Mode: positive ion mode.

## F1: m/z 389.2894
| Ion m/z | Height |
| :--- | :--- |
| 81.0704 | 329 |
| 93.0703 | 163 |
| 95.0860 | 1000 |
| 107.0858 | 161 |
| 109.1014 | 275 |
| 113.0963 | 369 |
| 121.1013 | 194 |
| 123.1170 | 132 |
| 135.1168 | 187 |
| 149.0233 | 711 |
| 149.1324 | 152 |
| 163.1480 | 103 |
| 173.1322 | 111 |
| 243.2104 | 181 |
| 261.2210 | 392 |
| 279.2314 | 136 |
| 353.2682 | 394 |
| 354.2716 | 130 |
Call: Composition C21H41O6+; not identified further. This ion alone may not settle the call. (p = 0.93). Retention 248 s.
Peaks:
m/z 353.2682 C21H37O4+ (loss of 2 H2O)
m/z 279.2314 C18H31O2+
m/z 261.2210 C18H29O+
m/z 243.2104 C18H27+
m/z 173.1322 C13H17+
m/z 163.1480 C12H19+
m/z 149.1324 C11H17+
m/z 135.1168 C10H15+
m/z 123.1170 C9H15+
m/z 121.1013 C9H13+
m/z 113.0963 C7H13O+
m/z 109.1014 C8H13+
m/z 107.0858 C8H11+
m/z 95.0860 C7H11+
m/z 93.0703 C7H9+
m/z 81.0704 C6H9+

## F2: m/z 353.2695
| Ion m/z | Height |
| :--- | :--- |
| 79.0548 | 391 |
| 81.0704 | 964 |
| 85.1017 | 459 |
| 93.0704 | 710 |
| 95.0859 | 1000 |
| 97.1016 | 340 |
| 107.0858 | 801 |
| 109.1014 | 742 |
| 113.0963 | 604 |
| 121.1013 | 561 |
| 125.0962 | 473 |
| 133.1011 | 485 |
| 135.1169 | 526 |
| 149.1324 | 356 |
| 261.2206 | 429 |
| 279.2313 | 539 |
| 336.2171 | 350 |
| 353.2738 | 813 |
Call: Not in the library, but it fragments like FA 18:2;O offset by +56.0262 = +C3H4O. Formula C21H36O4, [M+H]+. The link is tentative. Retention 255 s.
Peaks:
m/z 279.2313 C18H31O2+ (loss of C3H6O2)
m/z 261.2206 C18H29O+ (loss of C3H8O3)
m/z 149.1324 C11H17+
m/z 135.1169 C10H15+
m/z 133.1011 C10H13+
m/z 121.1013 C9H13+
m/z 113.0963 C7H13O+
m/z 109.1014 C8H13+
m/z 107.0858 C8H11+
m/z 97.1016 C7H13+
m/z 95.0859 C7H11+
m/z 93.0704 C7H9+
m/z 85.1017 C6H13+
m/z 81.0704 C6H9+
m/z 79.0548 C6H7+

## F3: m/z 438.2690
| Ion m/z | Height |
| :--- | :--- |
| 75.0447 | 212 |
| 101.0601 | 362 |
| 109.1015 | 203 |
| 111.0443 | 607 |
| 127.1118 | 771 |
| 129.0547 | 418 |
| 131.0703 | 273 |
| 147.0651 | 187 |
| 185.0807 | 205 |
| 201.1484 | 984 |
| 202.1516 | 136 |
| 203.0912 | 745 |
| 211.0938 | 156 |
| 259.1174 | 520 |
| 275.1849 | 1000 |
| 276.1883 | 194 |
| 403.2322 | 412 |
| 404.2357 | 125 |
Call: Likely formula C20H36O9 ([M+NH4]+, ion C20H40NO9+). (p = 1.00). Retention 259 s.
Peaks:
m/z 403.2322 C20H35O8+ (loss of H2O + NH3)
m/z 275.1849 C14H27O5+
m/z 203.0912 C9H15O5+
m/z 201.1484 C11H21O3+
m/z 185.0807 C9H13O4+
m/z 147.0651 C6H11O4+
m/z 131.0703 C6H11O3+
m/z 129.0547 C6H9O3+
m/z 127.1118 C8H15O+
m/z 111.0443 C6H7O2+
m/z 109.1015 C8H13+
m/z 101.0601 C5H9O2+
m/z 75.0447 C3H7O2+

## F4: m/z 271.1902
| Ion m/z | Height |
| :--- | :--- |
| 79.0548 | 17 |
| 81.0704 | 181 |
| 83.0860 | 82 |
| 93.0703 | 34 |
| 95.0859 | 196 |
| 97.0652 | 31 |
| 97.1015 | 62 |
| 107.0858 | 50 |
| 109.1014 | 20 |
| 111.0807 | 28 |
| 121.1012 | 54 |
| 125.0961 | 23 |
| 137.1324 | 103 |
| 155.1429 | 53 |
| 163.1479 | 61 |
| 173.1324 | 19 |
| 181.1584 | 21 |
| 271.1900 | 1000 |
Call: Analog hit: Brassylic acid | O=C(O)CCCCCCCCCCCC(=O)O | [M+H-H2O]+ | delta +44.0262 | +C2H4O. Ion formula C15H27O4+. The formula is firmer than the structure. Retention 259 s.
Peaks:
m/z 271.1900 C15H27O4+ (precursor)
m/z 181.1584 C12H21O+ (loss of C3H6O3)
m/z 173.1324 C13H17+ (loss of C2H10O4)
m/z 163.1479 C12H19+
m/z 155.1429 C10H19O+
m/z 137.1324 C10H17+
m/z 121.1012 C9H13+
m/z 111.0807 C7H11O+
m/z 109.1014 C8H13+
m/z 107.0858 C8H11+
m/z 97.1015 C7H13+
m/z 97.0652 C6H9O+
m/z 95.0859 C7H11+
m/z 93.0703 C7H9+
m/z 83.0860 C6H11+
m/z 81.0704 C6H9+
m/z 79.0548 C6H7+

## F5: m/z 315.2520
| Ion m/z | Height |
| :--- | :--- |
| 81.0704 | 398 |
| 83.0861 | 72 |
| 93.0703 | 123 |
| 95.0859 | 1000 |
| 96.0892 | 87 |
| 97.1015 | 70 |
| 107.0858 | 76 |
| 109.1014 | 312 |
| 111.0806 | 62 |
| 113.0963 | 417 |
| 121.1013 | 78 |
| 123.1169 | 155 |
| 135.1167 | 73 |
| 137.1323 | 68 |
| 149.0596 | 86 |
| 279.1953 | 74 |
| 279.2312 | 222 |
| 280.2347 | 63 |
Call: Likely formula C18H34O4 ([M+H]+, ion C18H35O4+). (p = 0.85). Retention 267 s.
Peaks:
m/z 279.2312 C18H31O2+ (loss of 2 H2O)
m/z 137.1323 C10H17+
m/z 135.1167 C10H15+
m/z 123.1169 C9H15+
m/z 121.1013 C9H13+
m/z 113.0963 C7H13O+
m/z 111.0806 C7H11O+
m/z 109.1014 C8H13+
m/z 107.0858 C8H11+
m/z 97.1015 C7H13+
m/z 95.0859 C7H11+
m/z 93.0703 C7H9+
m/z 83.0861 C6H11+
m/z 81.0704 C6H9+

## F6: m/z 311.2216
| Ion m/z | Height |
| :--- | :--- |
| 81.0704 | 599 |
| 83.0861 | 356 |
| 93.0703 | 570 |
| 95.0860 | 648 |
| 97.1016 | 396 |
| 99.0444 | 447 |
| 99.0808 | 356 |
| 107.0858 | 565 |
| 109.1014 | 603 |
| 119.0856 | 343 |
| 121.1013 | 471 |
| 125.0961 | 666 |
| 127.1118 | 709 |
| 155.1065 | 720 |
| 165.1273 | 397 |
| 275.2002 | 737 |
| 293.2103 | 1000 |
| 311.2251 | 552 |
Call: Unknown. Retention 276 s.

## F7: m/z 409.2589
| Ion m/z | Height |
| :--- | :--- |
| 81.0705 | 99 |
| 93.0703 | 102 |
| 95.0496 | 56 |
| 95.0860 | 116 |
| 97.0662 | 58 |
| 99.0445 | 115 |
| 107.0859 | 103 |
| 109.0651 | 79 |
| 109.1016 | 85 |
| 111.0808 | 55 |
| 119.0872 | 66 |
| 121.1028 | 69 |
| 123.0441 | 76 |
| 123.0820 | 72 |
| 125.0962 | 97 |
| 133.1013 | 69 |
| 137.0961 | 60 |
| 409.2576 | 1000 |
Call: Ion C23H37O6+; neutral C23H36O6, RDBE 6; structure open. Retention 277 s.
Peaks:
m/z 409.2576 C23H37O6+ (precursor)
m/z 137.0961 C9H13O+
m/z 133.1013 C10H13+
m/z 123.0441 C7H7O2+
m/z 111.0808 C7H11O+
m/z 109.1016 C8H13+
m/z 109.0651 C7H9O+
m/z 107.0859 C8H11+
m/z 99.0445 C5H7O2+
m/z 95.0860 C7H11+
m/z 95.0496 C6H7O+
m/z 93.0703 C7H9+
m/z 81.0705 C6H9+

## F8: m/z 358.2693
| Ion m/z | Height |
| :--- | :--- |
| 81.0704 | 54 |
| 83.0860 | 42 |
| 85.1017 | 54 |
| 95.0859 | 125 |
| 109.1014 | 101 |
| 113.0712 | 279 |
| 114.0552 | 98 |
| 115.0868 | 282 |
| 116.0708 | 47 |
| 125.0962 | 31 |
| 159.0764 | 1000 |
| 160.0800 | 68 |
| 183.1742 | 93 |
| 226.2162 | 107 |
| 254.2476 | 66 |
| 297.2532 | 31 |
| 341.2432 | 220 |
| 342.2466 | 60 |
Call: C18H35N3O4, seen as [M+H]+. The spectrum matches Citrulline-C12:0, CCCCCCCCCCCC(=O)NC(CCCNC(N)=O)C(=O)O (MSI level 2). The spectrum does not place double bonds or branches. Retention 277 s.
Peaks:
m/z 341.2432 C18H33N2O4+ (loss of NH3)
m/z 297.2532 C17H33N2O2+ (loss of CH3NO2)
m/z 254.2476 C16H32NO+
m/z 183.1742 C12H23O+
m/z 159.0764 C6H11N2O3+
m/z 116.0708 C5H10NO2+
m/z 115.0868 C5H11N2O+
m/z 114.0552 C5H8NO2+
m/z 113.0712 C5H9N2O+
m/z 109.1014 C8H13+
m/z 95.0859 C7H11+
m/z 85.1017 C6H13+
m/z 83.0860 C6H11+
m/z 81.0704 C6H9+

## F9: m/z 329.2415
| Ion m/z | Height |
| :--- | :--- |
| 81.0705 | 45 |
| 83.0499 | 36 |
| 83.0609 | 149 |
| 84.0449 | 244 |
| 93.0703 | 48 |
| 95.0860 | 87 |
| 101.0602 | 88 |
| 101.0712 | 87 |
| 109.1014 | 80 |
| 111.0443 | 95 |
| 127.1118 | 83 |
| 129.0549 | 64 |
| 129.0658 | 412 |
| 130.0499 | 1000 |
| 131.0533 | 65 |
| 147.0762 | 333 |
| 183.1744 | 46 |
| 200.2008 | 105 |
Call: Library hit: C(CC(N)=O)C(NC(=O)CCCCCCCCCCC)C(=O)O; C17H32N2O4; [M+H]+. Chain, branch and double-bond positions are not determined. Retention 278 s.
Peaks:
m/z 200.2008 C12H26NO+
m/z 183.1744 C12H23O+
m/z 147.0762 C5H11N2O3+
m/z 130.0499 C5H8NO3+
m/z 129.0658 C5H9N2O2+
m/z 109.1014 C8H13+
m/z 101.0712 C4H9N2O+
m/z 95.0860 C7H11+
m/z 93.0703 C7H9+
m/z 84.0449 C4H6NO+
m/z 83.0609 C4H7N2+
m/z 81.0705 C6H9+

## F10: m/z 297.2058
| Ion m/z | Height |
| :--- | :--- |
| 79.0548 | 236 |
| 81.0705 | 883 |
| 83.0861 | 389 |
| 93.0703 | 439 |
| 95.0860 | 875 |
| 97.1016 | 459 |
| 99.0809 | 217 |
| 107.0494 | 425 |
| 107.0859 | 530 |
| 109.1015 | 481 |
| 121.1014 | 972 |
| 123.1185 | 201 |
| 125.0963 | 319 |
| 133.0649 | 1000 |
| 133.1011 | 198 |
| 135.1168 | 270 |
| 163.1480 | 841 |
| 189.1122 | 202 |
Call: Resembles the [M+H-H2O]+ spectrum of Brassylic acid (O=C(O)CCCCCCCCCCCC(=O)O, m/z 227.1642); the precursor differs by +C4H6O. That gives C17H29O4+. Treat the relationship as a lead only. Retention 283 s.
Peaks:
m/z 163.1480 C12H19+
m/z 135.1168 C10H15+
m/z 121.1014 C9H13+
m/z 109.1015 C8H13+
m/z 107.0859 C8H11+
m/z 99.0809 C6H11O+
m/z 97.1016 C7H13+
m/z 95.0860 C7H11+
m/z 93.0703 C7H9+
m/z 83.0861 C6H11+
m/z 81.0705 C6H9+
m/z 79.0548 C6H7+

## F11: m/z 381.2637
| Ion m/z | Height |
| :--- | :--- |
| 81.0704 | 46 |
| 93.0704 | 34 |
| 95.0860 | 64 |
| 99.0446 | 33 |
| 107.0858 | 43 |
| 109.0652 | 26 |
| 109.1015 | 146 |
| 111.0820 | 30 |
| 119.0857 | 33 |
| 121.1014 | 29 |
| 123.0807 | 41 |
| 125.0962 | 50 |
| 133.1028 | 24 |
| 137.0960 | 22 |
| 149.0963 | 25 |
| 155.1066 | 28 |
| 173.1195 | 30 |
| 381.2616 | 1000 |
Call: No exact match. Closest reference: FA 18:3;O2 ([M+H-H2O]+ 293.2111), shifted by +88.0524 (+C4H8O2). Ion formula C22H37O5+. The scaffold is a hypothesis. Retention 287 s.
Peaks:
m/z 381.2616 C22H37O5+ (precursor)
m/z 155.1066 C9H15O2+
m/z 149.0963 C10H13O+
m/z 137.0960 C9H13O+
m/z 121.1014 C9H13+
m/z 119.0857 C9H11+
m/z 109.1015 C8H13+
m/z 109.0652 C7H9O+
m/z 107.0858 C8H11+
m/z 95.0860 C7H11+
m/z 93.0704 C7H9+
m/z 81.0704 C6H9+

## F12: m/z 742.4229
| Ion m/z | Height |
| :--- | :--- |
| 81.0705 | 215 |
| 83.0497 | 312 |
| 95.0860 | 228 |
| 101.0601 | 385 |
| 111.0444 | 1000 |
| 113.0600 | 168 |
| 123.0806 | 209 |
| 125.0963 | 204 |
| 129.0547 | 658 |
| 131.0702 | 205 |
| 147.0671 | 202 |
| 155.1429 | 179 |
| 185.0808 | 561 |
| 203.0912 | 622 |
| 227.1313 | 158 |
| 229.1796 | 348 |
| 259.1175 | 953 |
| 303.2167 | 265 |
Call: Composition C34H64NO16+; not identified further. (p = 0.92). Retention 287 s.
Peaks:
m/z 303.2167 C16H31O5+
m/z 259.1175 C12H19O6+
m/z 229.1796 C13H25O3+
m/z 227.1313 C15H17NO+•
m/z 203.0912 C9H15O5+
m/z 185.0808 C9H13O4+
m/z 155.1429 C10H19O+
m/z 131.0702 C6H11O3+
m/z 129.0547 C6H9O3+
m/z 113.0600 C6H9O2+
m/z 111.0444 C6H7O2+
m/z 101.0601 C5H9O2+
m/z 95.0860 C7H11+
m/z 83.0497 C5H7O+
m/z 81.0705 C6H9+

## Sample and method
Listed for the study as a whole: Homo sapiens, environmental samples
Instrument: Orbitrap (Q-Exactive)
Preparation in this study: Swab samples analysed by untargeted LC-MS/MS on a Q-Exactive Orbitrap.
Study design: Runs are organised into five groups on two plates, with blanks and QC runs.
Sample metadata: material: swab
MassIVE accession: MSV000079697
